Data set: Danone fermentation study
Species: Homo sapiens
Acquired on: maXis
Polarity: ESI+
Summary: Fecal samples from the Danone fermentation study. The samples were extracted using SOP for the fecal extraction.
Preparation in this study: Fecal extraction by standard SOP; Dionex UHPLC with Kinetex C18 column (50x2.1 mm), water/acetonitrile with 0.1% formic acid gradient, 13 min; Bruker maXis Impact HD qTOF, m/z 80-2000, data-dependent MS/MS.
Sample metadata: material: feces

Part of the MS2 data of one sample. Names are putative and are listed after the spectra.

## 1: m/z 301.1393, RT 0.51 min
301.1375 92 C13H21N2O6+ (precursor)
299.1462 5
284.1332 14
283.1274 100 C13H19N2O5+ (H2O lost)
265.1202 15
239.0977 9
227.1027 14 C10H15N2O4+ (C3H6O2 lost)
226.1069 5 C11H16NO4+ (C2H5NO2 lost)
209.0884 5
158.0856 6
142.0859 5 C7H12NO2+
140.0706 31 C7H10NO2+
128.0708 33 C6H10NO2+
126.0553 5 C6H8NO2+
122.0637 5
116.0703 21 C5H10NO2+
98.0608 7 C5H8NO+
84.0421 6
## 2: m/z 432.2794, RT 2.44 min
432.2773 47 C18H42NO10+ (precursor)
430.1745 8
416.2594 34
415.2546 100 C18H39O10+ (NH3 lost)
413.1048 7
407.0680 6
395.1950 6
327.1976 13
309.1852 6
283.1038 9
261.0965 7
227.0846 8
221.1384 10 C10H21O5+
204.1196 8
177.1098 11
134.0893 10
133.0850 40 C6H13O3+
89.0589 29 C4H9O2+
## 3: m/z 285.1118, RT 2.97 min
285.1116 17 C17H17O4+ (precursor)
268.1049 4
267.1008 13 C17H15O3+ (H2O lost)
239.1074 3
226.0915 15
225.0912 100 C15H13O2+ (C2H4O2 lost)
210.0679 6
208.0843 4
207.0812 26 C15H11O+ (C2H6O3 lost)
182.0705 4
181.0651 3
179.0865 5
178.0765 5
164.0660 2
145.0661 3
132.0536 3
131.0480 15 C9H7O+
107.0487 5 C7H7O+
## 4: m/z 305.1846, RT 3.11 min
305.1853 61 C17H25N2O3+ (precursor)
285.0681 4
282.0851 7
246.1689 5
245.1656 22 C15H21N2O+ (C2H4O2 lost)
223.0729 6
215.0262 5
181.1052 21
180.1021 100 C10H14NO2+
168.1012 11 C9H14NO2+
166.0870 31 C9H12NO2+
162.0878 5
138.0916 15 C8H12NO+
124.0745 11 C7H10NO+
120.0814 12 C8H10N+
108.0815 5 C7H10N+
107.0492 8 C7H7O+
105.0282 5
## 5: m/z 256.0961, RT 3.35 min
256.0980 21 C15H14NO3+ (precursor)
229.1024 29
228.1015 100 C14H14NO2+ (CO lost)
211.0888 5
210.0904 29 C14H12NO+ (CH2O2 lost)
208.0754 5 C14H10NO+ (CH4O2 lost)
182.0977 24
180.0749 7
173.0837 5
170.0970 5 C12H12N+ (C3H2O3 lost)
169.0875 17 C12H11N+•
167.0733 19 C12H9N+•
165.0704 18 C13H9+ (C2H5NO3 lost)
149.0574 20
135.0896 6
121.0313 6
117.0699 5 C9H9+
116.0566 5
## 6: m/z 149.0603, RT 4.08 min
149.0606 100 C9H9O2+ (precursor)
143.9915 3
134.0961 3
132.0021 1
120.0843 1
107.0851 2
105.0338 13 C7H5O+ (C2H4O lost)
95.0513 4
93.0696 2 C7H9+ (C2O2 lost)
77.0386 2 C6H5+ (C3H4O2 lost)

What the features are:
1 (301.1393): C13H21N2O6+; most likely C13H20N2O6 as [M+H]+. No structure assigned. Class: Carboxylic acids and derivatives. (p = 0.72).
Structure candidates for C13H20N2O6 [M+H]+, most likely first: O=C(O)C1CCCN1C(=O)C1CCC(=O)N1CC(O)CO (in silico) (12%); other (88%)
2 (432.2794): Composition C18H42NO10+; not identified further. Another ion of the same compound would help confirm this.
3 (285.1118): Composition C17H17O4+; not identified further.
4 (305.1846): Composition C17H25N2O3+; not identified further. (p = 0.98)
5 (256.0961): Composition C15H14NO3+; not identified further.
6 (149.0603): C9H9O2+; most likely C9H8O2 as [M+H]+. No structure assigned. (p = 0.95).
Structure candidates for C9H8O2 [M+H]+, most likely first: Vinyl benzoate, C=COC(=O)c1ccccc1 (26%); Cinnamic acid, O=C(O)C=Cc1ccccc1 (6%); other (68%)
